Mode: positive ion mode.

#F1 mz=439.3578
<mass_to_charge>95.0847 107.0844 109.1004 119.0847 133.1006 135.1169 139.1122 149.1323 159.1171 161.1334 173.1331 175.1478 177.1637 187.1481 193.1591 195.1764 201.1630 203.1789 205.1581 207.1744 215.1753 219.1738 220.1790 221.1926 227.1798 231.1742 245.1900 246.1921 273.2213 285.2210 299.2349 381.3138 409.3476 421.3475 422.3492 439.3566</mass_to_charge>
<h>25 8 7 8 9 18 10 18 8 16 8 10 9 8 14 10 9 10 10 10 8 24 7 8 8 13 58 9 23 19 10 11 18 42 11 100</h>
<label>"C7H11+" "C8H11+" "C8H13+" "C9H11+" "C10H13+" "C10H15+" "C9H15O+" "C11H17+" "C12H15+" "" "" "C13H19+" "C13H21+" "C14H19+" "C13H21O+" "" "C15H21+" "C15H23+" "C14H21O+" "C14H23O+" "" "C15H23O+" "" "" "C17H23+" "C16H23O+" "C17H25O+" "" "C19H29O+" "C20H29O+" "C21H31O+" "C27H41O+" "" "C30H45O+" "" "C30H47O2+ precursor"</label>
ID: The ion is C30H47O2+. RT 5.8 min.

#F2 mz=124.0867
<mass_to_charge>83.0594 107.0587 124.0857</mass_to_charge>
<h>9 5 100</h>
<label>"C4H7N2+" "" "C6H10N3+ precursor"</label>
ID: The ion is C6H10N3+. RT 9.1 min.

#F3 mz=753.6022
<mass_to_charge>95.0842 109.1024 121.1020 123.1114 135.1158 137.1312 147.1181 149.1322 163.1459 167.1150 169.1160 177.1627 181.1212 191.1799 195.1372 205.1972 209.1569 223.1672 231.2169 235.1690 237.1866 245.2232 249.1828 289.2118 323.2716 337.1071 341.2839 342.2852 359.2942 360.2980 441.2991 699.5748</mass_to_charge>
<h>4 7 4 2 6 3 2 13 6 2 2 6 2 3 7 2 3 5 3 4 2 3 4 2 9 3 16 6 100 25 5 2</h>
<label>"" "" "" "" "C10H15+" "" "" "C11H17+" "" "" "" "C13H21+" "" "" "C12H19O2+" "" "" "" "" "C15H23O2+" "" "" "" "" "C24H35+" "" "C24H37O+" "" "C24H39O2+" "" "C28H41O4+" ""</label>
ID: The ion is C48H81O6+. Class: Steroids and steroid derivatives. RT 5.2 min.

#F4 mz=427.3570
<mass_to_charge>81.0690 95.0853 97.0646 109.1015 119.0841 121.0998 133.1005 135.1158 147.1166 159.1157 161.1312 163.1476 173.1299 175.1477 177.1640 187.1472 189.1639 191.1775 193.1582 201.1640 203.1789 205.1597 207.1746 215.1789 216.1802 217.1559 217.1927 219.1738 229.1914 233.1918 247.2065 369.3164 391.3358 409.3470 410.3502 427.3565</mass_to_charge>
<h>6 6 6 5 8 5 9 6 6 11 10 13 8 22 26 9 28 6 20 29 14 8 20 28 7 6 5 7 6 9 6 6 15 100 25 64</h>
<label>"C6H9+" "C7H11+" "C6H9O+" "C8H13+" "" "C9H13+" "C10H13+" "C10H15+" "C11H15+" "C12H15+" "C12H17+" "C12H19+" "" "C13H19+" "C13H21+" "C14H19+" "C14H21+" "" "C13H21O+" "C15H21+" "C15H23+" "" "C14H23O+" "C16H23+" "" "" "" "C15H23O+" "" "" "" "" "C29H43+" "C29H45O+" "" "C29H47O2+ precursor"</label>
ID: The ion is C29H47O2+. RT 6.7 min.

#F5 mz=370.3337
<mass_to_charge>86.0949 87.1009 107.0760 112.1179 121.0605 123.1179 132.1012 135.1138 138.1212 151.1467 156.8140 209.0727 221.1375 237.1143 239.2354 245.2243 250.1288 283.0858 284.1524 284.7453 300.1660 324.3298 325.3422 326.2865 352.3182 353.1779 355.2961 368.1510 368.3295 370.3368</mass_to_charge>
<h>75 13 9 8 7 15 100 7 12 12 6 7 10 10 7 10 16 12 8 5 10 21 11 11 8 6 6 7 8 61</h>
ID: Not annotated. RT 6.8 min.

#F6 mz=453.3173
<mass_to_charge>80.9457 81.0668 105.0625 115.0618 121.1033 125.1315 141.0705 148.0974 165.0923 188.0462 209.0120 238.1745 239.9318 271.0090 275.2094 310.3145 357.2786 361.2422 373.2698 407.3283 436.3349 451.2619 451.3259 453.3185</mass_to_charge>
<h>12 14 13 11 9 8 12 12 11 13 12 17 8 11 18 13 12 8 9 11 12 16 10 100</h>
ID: Not annotated. RT 5.1 min.

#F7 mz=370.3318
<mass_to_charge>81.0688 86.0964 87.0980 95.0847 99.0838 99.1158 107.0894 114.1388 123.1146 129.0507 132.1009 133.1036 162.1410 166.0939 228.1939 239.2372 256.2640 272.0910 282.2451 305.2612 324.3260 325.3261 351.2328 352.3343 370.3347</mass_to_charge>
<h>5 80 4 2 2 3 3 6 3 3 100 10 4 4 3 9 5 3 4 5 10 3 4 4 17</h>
<label>"C6H9+" "C5H12N+" "" "" "" "" "" "" "" "" "C6H14NO2+" "" "" "" "" "C16H31O+" "C16H34NO+" "" "" "" "C21H42NO+" "" "" "" "C22H44NO3+ precursor"</label>
ID: C22H44NO3+; most likely C22H43NO3 as [M+H]+. No structure assigned. Class: Carboxylic acids and derivatives. RT 6.8 min.
Structure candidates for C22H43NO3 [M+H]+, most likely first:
- Leu-C16:0, CCCCCCCCCCCCCCCC(=O)NC(CC(C)C)C(=O)O, p=0.30
- N-Palmitoyl isoleucine, CCCCCCCCCCCCCCCC(=O)NC(C(=O)O)C(C)CC, p=0.09
- other, p=0.61

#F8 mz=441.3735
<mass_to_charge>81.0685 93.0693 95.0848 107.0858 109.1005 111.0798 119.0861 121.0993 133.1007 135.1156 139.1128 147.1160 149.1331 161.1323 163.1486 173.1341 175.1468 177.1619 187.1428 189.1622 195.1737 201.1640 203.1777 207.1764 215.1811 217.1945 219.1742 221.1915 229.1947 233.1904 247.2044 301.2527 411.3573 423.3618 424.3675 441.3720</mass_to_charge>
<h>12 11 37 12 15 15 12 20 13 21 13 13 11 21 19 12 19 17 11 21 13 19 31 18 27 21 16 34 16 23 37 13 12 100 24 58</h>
<label>"" "C7H9+" "C7H11+" "C8H11+" "C8H13+" "C7H11O+" "C9H11+" "" "C10H13+" "C10H15+" "" "C11H15+" "" "C12H17+" "C12H19+" "" "C13H19+" "" "" "C14H21+" "C13H23O+" "C15H21+" "" "" "" "C16H25+" "C15H23O+" "" "C17H25+" "C16H25O+" "C17H27O+" "C21H33O+" "" "C30H47O+" "" "C30H49O2+ precursor"</label>
ID: The ion is C30H49O2+. Class: Prenol lipids. RT 5.6 min.

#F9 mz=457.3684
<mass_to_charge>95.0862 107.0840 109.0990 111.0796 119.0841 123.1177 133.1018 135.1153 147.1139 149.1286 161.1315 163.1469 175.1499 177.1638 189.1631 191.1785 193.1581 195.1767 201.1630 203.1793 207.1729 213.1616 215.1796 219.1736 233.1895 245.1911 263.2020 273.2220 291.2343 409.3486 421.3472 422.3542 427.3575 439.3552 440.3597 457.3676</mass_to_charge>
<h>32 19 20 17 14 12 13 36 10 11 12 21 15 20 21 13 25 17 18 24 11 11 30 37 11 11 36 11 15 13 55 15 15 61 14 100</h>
<label>"C7H11+" "" "" "C7H11O+" "" "" "C10H13+" "" "" "" "C12H17+" "C12H19+" "" "C13H21+" "C14H21+" "C14H23+" "C13H21O+" "" "C15H21+" "C15H23+" "C14H23O+" "" "C16H23+" "C15H23O+" "C16H25O+" "" "" "" "" "" "C30H45O+" "C30H46O+•" "C29H47O2+" "C30H47O2+" "" "C30H49O3+ precursor"</label>
ID: The ion is C30H49O3+. RT 4.7 min.

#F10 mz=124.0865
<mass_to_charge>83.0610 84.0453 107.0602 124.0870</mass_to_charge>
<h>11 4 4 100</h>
<label>"C4H7N2+" "" "C6H7N2+" "C6H10N3+ precursor"</label>
ID: The ion is C6H10N3+. Class: Diazines. RT 8.5 min.

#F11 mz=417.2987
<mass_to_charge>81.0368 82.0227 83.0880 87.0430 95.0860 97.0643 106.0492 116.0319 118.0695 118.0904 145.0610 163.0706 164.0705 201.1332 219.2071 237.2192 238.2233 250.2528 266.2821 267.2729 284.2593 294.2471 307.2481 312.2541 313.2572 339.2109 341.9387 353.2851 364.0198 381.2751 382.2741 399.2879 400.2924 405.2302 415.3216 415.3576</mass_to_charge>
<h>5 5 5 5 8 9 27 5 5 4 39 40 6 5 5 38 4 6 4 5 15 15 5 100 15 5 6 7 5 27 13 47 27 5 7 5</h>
<label>"" "" "" "C4H7O2+" "C7H11+" "C6H9O+" "C3H8NO3+" "" "" "" "C5H9N2O3+" "C5H11N2O4+" "C9H10NO2+" "" "C11H27N2O2+" "" "" "C17H32N+" "C18H36N+" "" "" "" "C16H35O5+" "C18H34NO3+" "" "" "" "" "" "C21H37N2O4+" "" "" "" "" "" ""</label>
ID: C21H41N2O6+; most likely C21H40N2O6 as [M+H]+. No structure assigned. Class: Carboxylic acids and derivatives. RT 4.5 min.
Structure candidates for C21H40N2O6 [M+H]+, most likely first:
- CCCCCCCCCCCCCC(O)CC(=O)NCC(=O)NC(CO)C(=O)O (in silico), p=0.20
- CC(C)CCCCCCCCCCC(O)CC(=O)NCC(=O)NC(CO)C(=O)O (in silico), p=0.04
- other, p=0.76

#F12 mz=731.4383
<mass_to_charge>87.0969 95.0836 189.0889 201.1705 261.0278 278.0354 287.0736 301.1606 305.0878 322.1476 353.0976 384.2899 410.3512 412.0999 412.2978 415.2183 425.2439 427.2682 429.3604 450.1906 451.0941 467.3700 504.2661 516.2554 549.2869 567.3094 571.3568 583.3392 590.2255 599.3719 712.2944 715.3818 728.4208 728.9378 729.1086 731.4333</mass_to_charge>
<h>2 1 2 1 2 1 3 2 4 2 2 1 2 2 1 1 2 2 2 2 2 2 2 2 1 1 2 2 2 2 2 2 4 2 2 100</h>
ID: Unknown. RT 4.1 min.

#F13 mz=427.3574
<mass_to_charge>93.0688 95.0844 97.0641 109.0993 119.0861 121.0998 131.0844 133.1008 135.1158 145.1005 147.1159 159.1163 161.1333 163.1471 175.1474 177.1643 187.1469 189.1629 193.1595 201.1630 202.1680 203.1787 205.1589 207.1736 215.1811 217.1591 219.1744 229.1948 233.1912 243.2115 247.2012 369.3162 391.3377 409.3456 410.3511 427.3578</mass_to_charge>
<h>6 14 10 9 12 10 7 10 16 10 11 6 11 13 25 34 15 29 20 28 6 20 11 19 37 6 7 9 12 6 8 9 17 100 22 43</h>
<label>"C7H9+" "C7H11+" "C6H9O+" "" "C9H11+" "" "C10H11+" "C10H13+" "C10H15+" "C11H13+" "C11H15+" "C12H15+" "" "C12H19+" "C13H19+" "" "C14H19+" "C14H21+" "" "C15H21+" "" "C15H23+" "C14H21O+" "C14H23O+" "" "C15H21O+" "C15H23O+" "C17H25+" "" "" "" "" "" "C29H45O+" "" "C29H47O2+ precursor"</label>
ID: The ion is C29H47O2+. RT 6.7 min.

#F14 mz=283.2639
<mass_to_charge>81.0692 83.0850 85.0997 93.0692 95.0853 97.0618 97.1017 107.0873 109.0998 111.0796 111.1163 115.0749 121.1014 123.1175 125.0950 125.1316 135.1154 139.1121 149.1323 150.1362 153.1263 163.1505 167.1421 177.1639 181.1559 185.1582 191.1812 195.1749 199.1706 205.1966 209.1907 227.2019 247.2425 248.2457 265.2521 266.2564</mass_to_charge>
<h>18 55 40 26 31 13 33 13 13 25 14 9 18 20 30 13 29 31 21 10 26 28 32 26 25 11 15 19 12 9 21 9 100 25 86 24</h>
<label>"C6H9+" "C6H11+" "" "C7H9+" "C7H11+" "" "C7H13+" "" "" "C7H11O+" "C8H15+" "C6H11O2+" "C9H13+" "C9H15+" "C8H13O+" "C9H17+" "" "C9H15O+" "C11H17+" "" "C10H17O+" "" "C11H19O+" "" "" "" "" "" "" "" "" "" "C18H31+" "" "C18H33O+" ""</label>
ID: The ion is C18H35O2+. RT 5.5 min.

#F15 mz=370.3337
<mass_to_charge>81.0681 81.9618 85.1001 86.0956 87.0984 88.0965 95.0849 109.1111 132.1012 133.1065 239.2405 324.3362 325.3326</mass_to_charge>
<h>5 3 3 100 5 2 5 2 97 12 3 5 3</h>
<label>"" "" "" "C5H12N+" "" "" "C7H11+" "" "C6H14NO2+" "" "" "" ""</label>
ID: C22H44NO3+; most likely C22H43NO3 as [M+H]+. No structure assigned. Class: Carboxylic acids and derivatives. RT 6.8 min.
Structure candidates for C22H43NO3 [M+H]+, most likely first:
- Leu-C16:0, CCCCCCCCCCCCCCCC(=O)NC(CC(C)C)C(=O)O, p=0.39
- N-Palmitoyl isoleucine, CCCCCCCCCCCCCCCC(=O)NC(C(=O)O)C(C)CC, p=0.15
- other, p=0.46

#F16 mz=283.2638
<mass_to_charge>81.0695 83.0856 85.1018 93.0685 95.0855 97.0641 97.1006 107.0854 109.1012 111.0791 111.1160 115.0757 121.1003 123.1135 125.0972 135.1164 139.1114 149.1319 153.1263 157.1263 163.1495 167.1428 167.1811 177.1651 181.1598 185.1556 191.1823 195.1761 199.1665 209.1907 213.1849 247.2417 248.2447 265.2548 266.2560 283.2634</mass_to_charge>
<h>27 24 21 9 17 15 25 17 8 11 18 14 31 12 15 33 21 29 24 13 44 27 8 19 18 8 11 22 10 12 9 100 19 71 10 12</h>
<label>"C6H9+" "C6H11+" "C6H13+" "" "C7H11+" "C6H9O+" "C7H13+" "C8H11+" "C8H13+" "C7H11O+" "C8H15+" "C6H11O2+" "C9H13+" "" "" "C10H15+" "C9H15O+" "C11H17+" "C10H17O+" "" "" "C11H19O+" "" "" "" "" "" "" "" "" "C13H25O2+" "C18H31+" "" "" "" "C18H35O2+ precursor"</label>
ID: The ion is C18H35O2+. RT 5.5 min.

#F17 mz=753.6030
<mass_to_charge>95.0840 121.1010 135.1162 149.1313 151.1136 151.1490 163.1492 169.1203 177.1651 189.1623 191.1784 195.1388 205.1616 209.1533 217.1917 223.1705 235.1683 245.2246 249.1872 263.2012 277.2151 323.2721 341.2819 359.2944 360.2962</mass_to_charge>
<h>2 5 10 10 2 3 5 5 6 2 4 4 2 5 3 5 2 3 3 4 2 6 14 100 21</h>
<label>"" "C9H13+" "C10H15+" "C11H17+" "" "" "" "" "" "" "" "" "" "C13H21O2+" "" "" "" "" "" "" "" "C24H35+" "C24H37O+" "C24H39O2+" ""</label>
ID: The ion is C48H81O6+. Class: Steroids and steroid derivatives. RT 5.2 min.

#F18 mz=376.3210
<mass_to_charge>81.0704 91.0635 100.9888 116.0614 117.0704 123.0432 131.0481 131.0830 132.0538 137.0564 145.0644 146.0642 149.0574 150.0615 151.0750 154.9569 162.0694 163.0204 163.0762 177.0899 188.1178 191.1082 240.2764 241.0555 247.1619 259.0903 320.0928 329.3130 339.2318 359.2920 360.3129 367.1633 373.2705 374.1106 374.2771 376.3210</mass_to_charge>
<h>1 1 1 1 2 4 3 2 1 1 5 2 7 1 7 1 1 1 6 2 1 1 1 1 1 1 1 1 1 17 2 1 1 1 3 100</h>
<label>"C6H9+" "" "" "" "C9H9+" "C7H7O2+" "C9H7O+" "" "" "" "C10H9O+" "" "" "" "C9H11O2+" "" "" "" "" "C11H13O2+" "" "" "" "" "" "" "" "" "" "C24H39O2+" "" "" "" "" "" "C24H42NO2+ precursor"</label>
ID: The ion is C24H42NO2+. RT 4.9 min.

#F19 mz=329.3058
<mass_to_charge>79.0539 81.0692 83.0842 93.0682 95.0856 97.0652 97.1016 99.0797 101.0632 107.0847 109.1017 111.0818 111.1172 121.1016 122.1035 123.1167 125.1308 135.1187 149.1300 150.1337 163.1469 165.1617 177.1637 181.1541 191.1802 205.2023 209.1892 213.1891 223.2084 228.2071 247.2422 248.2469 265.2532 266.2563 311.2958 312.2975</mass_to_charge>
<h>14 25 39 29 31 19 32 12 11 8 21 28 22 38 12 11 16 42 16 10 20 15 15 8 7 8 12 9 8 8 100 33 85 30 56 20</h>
<label>"C6H7+" "C6H9+" "" "" "C7H11+" "C6H9O+" "C7H13+" "C6H11O+" "" "C8H11+" "C8H13+" "" "C8H15+" "C9H13+" "" "C9H15+" "" "" "" "" "C12H19+" "" "C13H21+" "" "" "" "" "" "" "" "C18H31+" "" "C18H33O+" "" "" ""</label>
ID: C20H41O3+; most likely C20H40O3 as [M+H]+. No structure assigned. Class: Fatty Acyls. RT 6.9 min.
Structure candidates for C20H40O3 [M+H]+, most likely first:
- ethyl 12-hydroxyoctadecanoate, CCCCCCC(O)CCCCCCCCCCC(=O)OCC, p=0.09
- ethyl 10-hydroxyoctadecanoate, CCCCCCCCC(O)CCCCCCCCC(=O)OCC, p=0.07
- ethyl 9-hydroxyoctadecanoate, CCCCCCCCCC(O)CCCCCCCC(=O)OCC, p=0.06
- other, p=0.78

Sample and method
Sample origin: Homo sapiens
Mass spectrometer: maXis
Sample metadata: method: reverse phase C18, ESI positive, maXis II; material: feces; clinical group: healthy; extract: methanol-water (1:1)
Project: twin study
Repository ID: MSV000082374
